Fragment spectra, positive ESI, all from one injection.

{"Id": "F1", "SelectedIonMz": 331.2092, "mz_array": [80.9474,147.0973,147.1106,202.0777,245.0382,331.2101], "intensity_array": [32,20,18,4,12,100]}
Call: Unassigned. Eluted at 8.9 min.

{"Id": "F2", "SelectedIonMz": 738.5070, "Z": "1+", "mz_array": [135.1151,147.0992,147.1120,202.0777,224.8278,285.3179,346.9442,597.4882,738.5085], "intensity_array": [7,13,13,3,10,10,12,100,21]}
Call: [M+H]+ of PE 36:5, C41H72NO8P (rule-based lipid annotation). Only the total of carbons and double bonds is known. Eluted at 8.9 min.
Assigned peaks: 738.5085 C41H73NO8P+ (precursor); 597.4882 C39H65O4+

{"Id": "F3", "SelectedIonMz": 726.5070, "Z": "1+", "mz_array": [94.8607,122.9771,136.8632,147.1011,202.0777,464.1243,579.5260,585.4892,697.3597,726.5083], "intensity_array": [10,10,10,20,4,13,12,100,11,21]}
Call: Level 3: PE 35:4 | C40H72NO8P | [M+H]+. Eluted at 9.0 min.
Assigned peaks: 726.5083 C40H73NO8P+ (precursor); 147.1011 C7H15O3+

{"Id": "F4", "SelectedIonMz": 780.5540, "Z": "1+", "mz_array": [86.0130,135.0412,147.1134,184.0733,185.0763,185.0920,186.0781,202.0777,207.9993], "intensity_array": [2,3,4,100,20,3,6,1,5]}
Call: Lipid: PC 36:5 (C44H78NO8P, [M+H]+). Eluted at 9.1 min.
Assigned peaks: 207.9993 C5H7NO6P+; 184.0733 C5H15NO4P+

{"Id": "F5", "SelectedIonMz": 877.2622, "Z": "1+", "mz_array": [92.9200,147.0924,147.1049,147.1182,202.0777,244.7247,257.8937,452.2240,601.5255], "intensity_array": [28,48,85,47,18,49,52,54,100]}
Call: No annotation. Eluted at 9.1 min.

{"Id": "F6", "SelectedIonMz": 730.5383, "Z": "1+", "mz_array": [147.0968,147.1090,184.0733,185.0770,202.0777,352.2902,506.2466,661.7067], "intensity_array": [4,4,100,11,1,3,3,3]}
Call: phosphatidylcholine; PC 32:2; C40H76NO8P; [M+H]+. Eluted at 9.1 min.
Assigned peaks: 184.0733 C5H15NO4P+

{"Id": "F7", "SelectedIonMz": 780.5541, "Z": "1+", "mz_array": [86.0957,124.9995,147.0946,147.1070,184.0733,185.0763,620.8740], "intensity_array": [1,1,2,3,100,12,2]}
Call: PC 36:5, C44H78NO8P, [M+H]+; phosphatidylcholine by its class-specific fragments. Eluted at 9.2 min.
Assigned peaks: 184.0733 C5H15NO4P+

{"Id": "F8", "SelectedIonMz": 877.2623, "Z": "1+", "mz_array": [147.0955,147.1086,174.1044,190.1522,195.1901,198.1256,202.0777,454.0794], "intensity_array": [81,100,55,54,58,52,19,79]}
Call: Not annotated. Eluted at 9.2 min.

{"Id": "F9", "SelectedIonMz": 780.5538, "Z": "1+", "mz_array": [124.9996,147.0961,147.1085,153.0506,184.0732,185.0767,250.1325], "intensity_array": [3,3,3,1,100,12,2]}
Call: PC 36:5, C44H78NO8P, [M+H]+; phosphatidylcholine by its class-specific fragments. Eluted at 9.3 min.
Assigned peaks: 184.0732 C5H15NO4P+

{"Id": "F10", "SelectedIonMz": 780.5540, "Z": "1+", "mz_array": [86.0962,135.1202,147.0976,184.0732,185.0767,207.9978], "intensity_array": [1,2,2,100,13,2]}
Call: PC 36:5, C44H78NO8P, [M+H]+; phosphatidylcholine by its class-specific fragments. Eluted at 9.4 min.
Assigned peaks: 184.0732 C5H15NO4P+

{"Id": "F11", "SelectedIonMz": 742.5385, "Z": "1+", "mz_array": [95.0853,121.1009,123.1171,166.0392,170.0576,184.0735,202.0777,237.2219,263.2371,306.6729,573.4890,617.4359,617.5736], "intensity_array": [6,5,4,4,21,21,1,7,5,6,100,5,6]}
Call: Likely formula C41H76NO8P ([M+H]+, ion C41H77NO8P+). Likely class: Glycerophospholipids. Confidence 0.96. Eluted at 9.4 min.
Assigned peaks: 573.4890 C40H63NO+•; 263.2371 C18H31O+; 184.0735 C5H15NO4P+; 170.0576 C4H13NO4P+; 123.1171 C9H15+; 121.1009 C9H13+; 95.0853 C7H11+

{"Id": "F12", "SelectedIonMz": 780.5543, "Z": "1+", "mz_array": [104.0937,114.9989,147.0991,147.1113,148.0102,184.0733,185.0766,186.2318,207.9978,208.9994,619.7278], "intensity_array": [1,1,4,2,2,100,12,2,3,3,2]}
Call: [M+H]+ of PC 36:5, C44H78NO8P (rule-based lipid annotation). Sum composition; the individual chains are not resolved. Eluted at 9.5 min.
Assigned peaks: 184.0733 C5H15NO4P+

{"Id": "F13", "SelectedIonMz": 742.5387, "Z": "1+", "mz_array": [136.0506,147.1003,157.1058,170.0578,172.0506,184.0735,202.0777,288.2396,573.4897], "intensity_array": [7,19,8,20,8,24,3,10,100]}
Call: Likely formula C41H76NO8P ([M+H]+, ion C41H77NO8P+). Likely class: Glycerophospholipids. Confidence 0.95. Eluted at 9.5 min.
Assigned peaks: 573.4897 C40H63NO+•; 184.0735 C5H15NO4P+; 170.0578 C4H13NO4P+

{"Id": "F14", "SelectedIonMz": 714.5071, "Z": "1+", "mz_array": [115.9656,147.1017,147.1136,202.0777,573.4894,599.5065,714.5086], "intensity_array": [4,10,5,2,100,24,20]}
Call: Lipid: PE 34:3 (C39H72NO8P, [M+H]+). Eluted at 9.5 min.
Assigned peaks: 714.5086 C39H73NO8P+ (precursor); 147.1017 C7H15O3+

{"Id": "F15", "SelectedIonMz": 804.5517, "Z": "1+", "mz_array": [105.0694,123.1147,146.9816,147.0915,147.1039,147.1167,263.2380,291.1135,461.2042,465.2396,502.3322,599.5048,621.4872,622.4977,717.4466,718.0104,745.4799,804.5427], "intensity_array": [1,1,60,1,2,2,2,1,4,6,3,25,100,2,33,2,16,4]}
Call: Likely formula C44H80NO8P ([M+Na]+, ion C44H80NNaO8P+). Likely class: Glycerophospholipids. Confidence 0.92. Eluted at 9.6 min.
Assigned peaks: 804.5427 C44H80NNaO8P+ (precursor); 717.4466 C39H67NaO8P+; 621.4872 C41H65O4+; 599.5048 C42H65NO+•; 465.2396 C25H38O6P+; 461.2042 C23H35NaO6P+; 146.9816 C2H5NaO4P+

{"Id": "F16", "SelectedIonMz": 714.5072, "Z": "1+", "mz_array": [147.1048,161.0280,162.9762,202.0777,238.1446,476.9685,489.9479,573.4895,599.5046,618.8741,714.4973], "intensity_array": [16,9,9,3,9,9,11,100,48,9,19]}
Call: phosphatidylethanolamine; PE 34:3; C39H72NO8P; [M+H]+. Sum composition; the individual chains are not resolved. Eluted at 9.6 min.
Assigned peaks: 714.4973 C39H73NO8P+ (precursor); 147.1048 C10H13N+•

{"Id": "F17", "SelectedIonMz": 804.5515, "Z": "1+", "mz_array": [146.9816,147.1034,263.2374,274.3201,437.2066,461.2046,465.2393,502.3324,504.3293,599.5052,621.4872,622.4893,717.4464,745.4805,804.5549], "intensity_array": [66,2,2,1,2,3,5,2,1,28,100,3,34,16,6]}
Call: Likely formula C44H80NO8P ([M+Na]+, ion C44H80NNaO8P+). Likely class: Glycerophospholipids. Confidence 0.92. Eluted at 9.6 min.
Assigned peaks: 804.5549 C44H80NNaO8P+ (precursor); 717.4464 C39H67NaO8P+; 621.4872 C41H65O4+; 599.5052 C42H65NO+•; 465.2393 C25H38O6P+; 146.9816 C2H5NaO4P+

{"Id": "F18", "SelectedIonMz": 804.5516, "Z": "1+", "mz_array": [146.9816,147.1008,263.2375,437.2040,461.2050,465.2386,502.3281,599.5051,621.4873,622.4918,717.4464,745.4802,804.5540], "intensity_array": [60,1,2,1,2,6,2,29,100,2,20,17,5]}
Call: Likely formula C44H80NO8P ([M+Na]+, ion C44H80NNaO8P+). Likely class: Glycerophospholipids. Confidence 0.93. Eluted at 9.6 min.
Assigned peaks: 804.5540 C44H80NNaO8P+ (precursor); 717.4464 C39H67NaO8P+; 621.4873 C41H65O4+; 599.5051 C42H65NO+•; 465.2386 C25H38O6P+; 146.9816 C2H5NaO4P+

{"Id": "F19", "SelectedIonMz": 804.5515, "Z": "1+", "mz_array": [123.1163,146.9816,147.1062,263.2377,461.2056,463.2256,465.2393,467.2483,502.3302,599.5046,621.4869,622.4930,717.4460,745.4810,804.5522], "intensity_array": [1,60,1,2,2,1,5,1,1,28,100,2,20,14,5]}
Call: The ion is C44H80NNaO8P+. Likely class: Glycerophospholipids. Confidence 0.99. Eluted at 9.8 min.
Assigned peaks: 804.5522 C44H80NNaO8P+ (precursor); 717.4460 C39H67NaO8P+; 621.4869 C41H65O4+; 599.5046 C42H65NO+•; 465.2393 C25H38O6P+; 146.9816 C2H5NaO4P+

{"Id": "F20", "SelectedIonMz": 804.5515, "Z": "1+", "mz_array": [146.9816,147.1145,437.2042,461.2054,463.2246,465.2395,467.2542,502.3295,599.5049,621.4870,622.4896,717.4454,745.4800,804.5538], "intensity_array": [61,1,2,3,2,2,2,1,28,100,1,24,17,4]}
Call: Likely formula C44H80NO8P ([M+Na]+, ion C44H80NNaO8P+). Likely class: Glycerophospholipids. Confidence 0.93. Eluted at 9.8 min.
Assigned peaks: 804.5538 C44H80NNaO8P+ (precursor); 717.4454 C39H67NaO8P+; 621.4870 C41H65O4+; 599.5049 C42H65NO+•; 146.9816 C2H5NaO4P+

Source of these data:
Instrument: Orbitrap ID-X
Method: reverse phase, positive mode, MS/MS without DDA, Orbitrap ID-X
Run type: pooled QC
Data set: Komagataella phaffii lipids RP IDX
Tags: yeast, RP, lipids
